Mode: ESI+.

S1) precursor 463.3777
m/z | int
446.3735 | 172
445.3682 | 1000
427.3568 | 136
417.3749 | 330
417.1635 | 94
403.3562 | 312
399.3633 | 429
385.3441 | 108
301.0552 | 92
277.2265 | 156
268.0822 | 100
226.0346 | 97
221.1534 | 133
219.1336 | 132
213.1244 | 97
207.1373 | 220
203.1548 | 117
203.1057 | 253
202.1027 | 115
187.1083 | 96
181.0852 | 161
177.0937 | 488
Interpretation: Composition C29H51O4+; not identified further. Confidence 0.98. RT = 595 s.
Peak assignments: 181.0852 C10H13O3+ | 203.1057 C13H15O2+ | 207.1373 C13H19O2+ | 221.1534 C14H21O2+ | 399.3633 C28H47O+ (loss of CH2O2 + H2O) | 403.3562 C27H47O2+ (loss of C2H4O2) | 427.3568 C29H47O2+ (loss of 2 H2O) | 445.3682 C29H49O3+ (loss of H2O)
Chance of each structure for C29H50O4 [M+H]+: Alpha-Tocospiro A, CC(=O)C1(O)C(C)=C(C)C(=O)C12CCC(C)(CCCC(C)CCCC(C)CCCC(C)C)O2 20% | CC(=O)C12OC(C)(CCCC(C)CCCC(C)CCCC(C)C)CCC1(O)C(=O)C(C)=C2C 8% | CC1=C(C)C(=O)C2(CCC(C)(CCCC(C)CCCC(C)CCCC(C)C)O2)C(C)(O)C1=O 4% | something else 68%

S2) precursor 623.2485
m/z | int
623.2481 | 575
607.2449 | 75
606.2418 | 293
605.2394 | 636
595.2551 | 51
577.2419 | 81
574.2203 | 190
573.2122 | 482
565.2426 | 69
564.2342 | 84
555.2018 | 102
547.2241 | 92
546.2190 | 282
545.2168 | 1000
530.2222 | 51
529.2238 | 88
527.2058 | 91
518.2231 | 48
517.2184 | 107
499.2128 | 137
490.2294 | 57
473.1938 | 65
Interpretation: C35H35N4O7+; most likely C35H34N4O7 as [M+H]+. No structure assigned. Confidence 0.98. RT = 448 s.
Peak assignments: 517.2184 C29H31N3O6+• | 545.2168 C33H29N4O4+ (loss of C2H6O3) | 555.2018 C34H27N4O4+ (loss of CH8O3) | 565.2426 C33H33N4O5+ (loss of C2H2O2) | 573.2122 C34H29N4O5+ (loss of CH6O2) | 574.2203 C34H30N4O5+• | 577.2419 C34H33N4O5+ (loss of CH2O2) | 595.2551 C34H35N4O6+ (loss of CO) | 605.2394 C35H33N4O6+ (loss of H2O) | 623.2481 C35H35N4O7+ precursor

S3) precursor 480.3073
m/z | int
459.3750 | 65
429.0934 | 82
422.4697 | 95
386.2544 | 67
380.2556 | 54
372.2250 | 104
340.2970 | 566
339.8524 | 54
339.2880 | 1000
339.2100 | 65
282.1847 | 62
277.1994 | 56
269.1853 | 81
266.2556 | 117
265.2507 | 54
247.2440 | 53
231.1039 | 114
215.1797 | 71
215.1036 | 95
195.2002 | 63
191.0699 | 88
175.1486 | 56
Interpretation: Lipid: LPE 18:1 (C23H46NO7P, [M+H]+). RT = 392 s.
Peak assignments: 175.1486 C13H19+ | 191.0699 C11H11O3+ | 215.1036 C7H20O5P+ | 215.1797 C16H23+ | 339.2880 C21H39O3+ | 380.2556 C18H39NO5P+

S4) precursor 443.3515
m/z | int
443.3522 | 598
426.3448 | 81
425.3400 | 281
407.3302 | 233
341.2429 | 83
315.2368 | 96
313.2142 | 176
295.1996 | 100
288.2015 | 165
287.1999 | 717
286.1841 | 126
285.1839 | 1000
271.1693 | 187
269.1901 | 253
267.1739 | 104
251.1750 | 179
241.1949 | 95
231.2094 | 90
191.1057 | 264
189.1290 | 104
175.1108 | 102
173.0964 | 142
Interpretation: Composition C29H47O3+; not identified further. Confidence 1.00. RT = 366 s.
Peak assignments: 173.0964 C12H13O+ | 175.1108 C12H15O+ | 191.1057 C12H15O2+ | 231.2094 C17H27+ | 241.1949 C18H25+ | 269.1901 C19H25O+ | 271.1693 C18H23O2+ | 285.1839 C19H25O2+ | 287.1999 C19H27O2+ | 407.3302 C29H43O+ (loss of 2 H2O) | 425.3400 C29H45O2+ (loss of H2O) | 443.3522 C29H47O3+ precursor

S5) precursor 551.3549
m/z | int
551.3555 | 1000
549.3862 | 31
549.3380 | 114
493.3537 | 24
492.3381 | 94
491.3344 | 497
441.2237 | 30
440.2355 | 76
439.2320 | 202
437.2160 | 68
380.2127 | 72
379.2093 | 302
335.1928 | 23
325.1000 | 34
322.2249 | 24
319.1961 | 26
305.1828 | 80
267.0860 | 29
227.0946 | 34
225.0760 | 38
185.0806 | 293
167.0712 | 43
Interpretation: C29H52NaO8+; most likely C29H52O8 as [M+Na]+. No structure assigned. Confidence 0.95. RT = 539 s.
Peak assignments: 185.0806 C9H13O4+ | 225.0760 C11H13O5+ | 267.0860 C13H15O6+ | 379.2093 C19H32NaO6+ | 437.2160 C21H34NaO8+ | 439.2320 C21H36NaO8+ | 491.3344 C27H48NaO6+ (loss of C2H4O2) | 493.3537 C29H49O6+ (loss of H3NaO2) | 551.3555 C29H52NaO8+ precursor

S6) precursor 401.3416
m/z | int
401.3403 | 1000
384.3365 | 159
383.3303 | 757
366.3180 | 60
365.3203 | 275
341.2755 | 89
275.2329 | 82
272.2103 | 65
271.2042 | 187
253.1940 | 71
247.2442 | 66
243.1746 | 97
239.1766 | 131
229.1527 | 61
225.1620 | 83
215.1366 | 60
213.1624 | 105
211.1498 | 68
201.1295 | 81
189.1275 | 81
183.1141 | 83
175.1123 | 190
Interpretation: Composition C27H45O2+; not identified further. Likely class: Steroids and steroid derivatives. Confidence 1.00. RT = 539 s.
Peak assignments: 175.1123 C12H15O+ | 189.1275 C13H17O+ | 243.1746 C17H23O+ | 271.2042 C19H27O+ | 365.3203 C27H41+ (loss of 2 H2O) | 383.3303 C27H43O+ (loss of H2O) | 401.3403 C27H45O2+ precursor
Chance of each structure for C27H44O2 [M+H]+: alfacalcidol, C=C1C(=CC=C2CCCC3(C)C2CCC3C(C)CCCC(C)C)CC(O)CC1O 46% | Calcidiol, C=C1CCC(O)CC1=CC=C1CCCC2(C)C1CCC2C(C)CCCC(C)(C)O 25% | 7-Dehydrocholesterol 5,6-oxide, CC(C)CCCC(C)C1CCC2C3=CC4OC45CC(O)CCC5(C)C3CCC21C 6% | something else 23%

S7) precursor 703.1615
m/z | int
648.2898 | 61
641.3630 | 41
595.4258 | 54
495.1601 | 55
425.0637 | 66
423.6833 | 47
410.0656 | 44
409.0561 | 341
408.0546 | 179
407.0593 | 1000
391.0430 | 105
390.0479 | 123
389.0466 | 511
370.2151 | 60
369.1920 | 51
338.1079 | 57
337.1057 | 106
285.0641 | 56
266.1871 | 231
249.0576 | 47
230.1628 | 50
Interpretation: Formula only (level 4): ion C28H32FN2O18+; adduct uncertain. RT = 364 s.
Peak assignments: 266.1871 C16H26O3+• | 337.1057 C20H17O5+ | 391.0430 C13H12FN2O11+ | 408.0546 C17H14NO11+ | 425.0637 C17H14FN2O10+

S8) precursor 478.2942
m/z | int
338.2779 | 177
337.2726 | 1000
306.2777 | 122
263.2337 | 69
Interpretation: LPE 18:2, C23H44NO7P, [M+H]+; lysophosphatidylethanolamine by its class-specific fragments. RT = 371 s.
Peak assignments: 306.2777 C20H36NO+ | 337.2726 C21H37O3+

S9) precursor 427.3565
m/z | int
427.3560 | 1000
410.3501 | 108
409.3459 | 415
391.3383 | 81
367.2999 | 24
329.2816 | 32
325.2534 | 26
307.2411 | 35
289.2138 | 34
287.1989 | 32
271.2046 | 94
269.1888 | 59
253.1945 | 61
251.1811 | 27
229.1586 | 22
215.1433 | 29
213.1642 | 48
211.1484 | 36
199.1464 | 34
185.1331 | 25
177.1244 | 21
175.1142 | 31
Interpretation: Composition C29H47O2+; not identified further. Confidence 0.99. RT = 559 s.
Peak assignments: 185.1331 C14H17+ | 211.1484 C16H19+ | 213.1642 C16H21+ | 215.1433 C15H19O+ | 229.1586 C16H21O+ | 253.1945 C19H25+ | 269.1888 C19H25O+ | 271.2046 C19H27O+ | 325.2534 C23H33O+ | 367.2999 C26H39O+ (loss of C3H8O) | 409.3459 C29H45O+ (loss of H2O) | 427.3560 C29H47O2+ precursor

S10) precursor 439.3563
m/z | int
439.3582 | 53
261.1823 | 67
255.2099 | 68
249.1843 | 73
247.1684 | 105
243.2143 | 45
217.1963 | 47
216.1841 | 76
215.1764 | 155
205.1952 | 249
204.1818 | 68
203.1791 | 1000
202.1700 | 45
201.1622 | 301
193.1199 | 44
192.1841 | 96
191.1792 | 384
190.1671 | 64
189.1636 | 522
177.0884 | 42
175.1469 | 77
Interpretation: Composition C30H47O2+; not identified further. Confidence 1.00. RT = 472 s.
Peak assignments: 189.1636 C14H21+ | 191.1792 C14H23+ | 203.1791 C15H23+ | 205.1952 C15H25+ | 247.1684 C16H23O2+ | 249.1843 C16H25O2+ | 255.2099 C19H27+ | 439.3582 C30H47O2+ precursor

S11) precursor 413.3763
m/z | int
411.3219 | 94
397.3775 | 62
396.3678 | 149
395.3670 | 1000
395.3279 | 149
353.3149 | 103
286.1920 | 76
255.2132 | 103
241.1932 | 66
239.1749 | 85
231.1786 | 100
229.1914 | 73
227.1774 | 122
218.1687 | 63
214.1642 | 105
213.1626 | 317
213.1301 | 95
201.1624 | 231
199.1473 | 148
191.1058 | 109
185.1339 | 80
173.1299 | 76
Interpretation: Composition C29H49O+; not identified further. Confidence 0.99. RT = 524 s.
Peak assignments: 199.1473 C15H19+ | 213.1626 C16H21+ | 395.3670 C29H47+ (loss of H2O)

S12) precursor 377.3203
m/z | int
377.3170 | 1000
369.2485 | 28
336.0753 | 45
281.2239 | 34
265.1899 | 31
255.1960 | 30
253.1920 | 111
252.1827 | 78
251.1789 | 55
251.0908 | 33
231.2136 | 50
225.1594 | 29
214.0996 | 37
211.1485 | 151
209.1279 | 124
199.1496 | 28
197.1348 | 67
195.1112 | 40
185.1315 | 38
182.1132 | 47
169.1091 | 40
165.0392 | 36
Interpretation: No annotation. RT = 471 s

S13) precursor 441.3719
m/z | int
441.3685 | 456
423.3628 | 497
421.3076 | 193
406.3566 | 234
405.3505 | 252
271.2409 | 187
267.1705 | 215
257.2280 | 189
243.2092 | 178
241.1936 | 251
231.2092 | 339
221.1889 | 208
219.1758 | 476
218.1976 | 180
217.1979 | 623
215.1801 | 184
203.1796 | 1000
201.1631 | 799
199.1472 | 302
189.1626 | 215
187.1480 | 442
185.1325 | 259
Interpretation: Composition C30H49O2+; not identified further. Confidence 0.98. RT = 313 s.
Peak assignments: 185.1325 C14H17+ | 187.1480 C14H19+ | 189.1626 C14H21+ | 199.1472 C15H19+ | 201.1631 C15H21+ | 203.1796 C15H23+ | 215.1801 C16H23+ | 221.1889 C15H25O+ | 271.2409 C20H31+ | 405.3505 C30H45+ (loss of 2 H2O) | 423.3628 C30H47O+ (loss of H2O) | 441.3685 C30H49O2+ precursor

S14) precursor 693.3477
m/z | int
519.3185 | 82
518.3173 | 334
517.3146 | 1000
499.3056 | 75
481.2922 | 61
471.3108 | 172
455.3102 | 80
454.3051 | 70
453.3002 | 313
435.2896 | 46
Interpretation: C36H53O13+; most likely C36H52O13 as [M+H]+. No structure assigned. Confidence 0.95. RT = 285 s.
Peak assignments: 435.2896 C29H39O3+ | 453.3002 C29H41O4+ | 471.3108 C29H43O5+ | 481.2922 C30H41O5+ | 499.3056 C30H43O6+ | 517.3146 C30H45O7+

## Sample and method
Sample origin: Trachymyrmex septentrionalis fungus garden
Mass spectrometer: maXis
Study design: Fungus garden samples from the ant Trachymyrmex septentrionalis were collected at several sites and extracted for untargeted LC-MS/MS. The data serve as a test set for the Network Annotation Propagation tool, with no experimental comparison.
Method: C18 reversed phase, ESI, maXis Q-TOF
Extract: dichloromethane/methanol
Material: fungus garden
Study: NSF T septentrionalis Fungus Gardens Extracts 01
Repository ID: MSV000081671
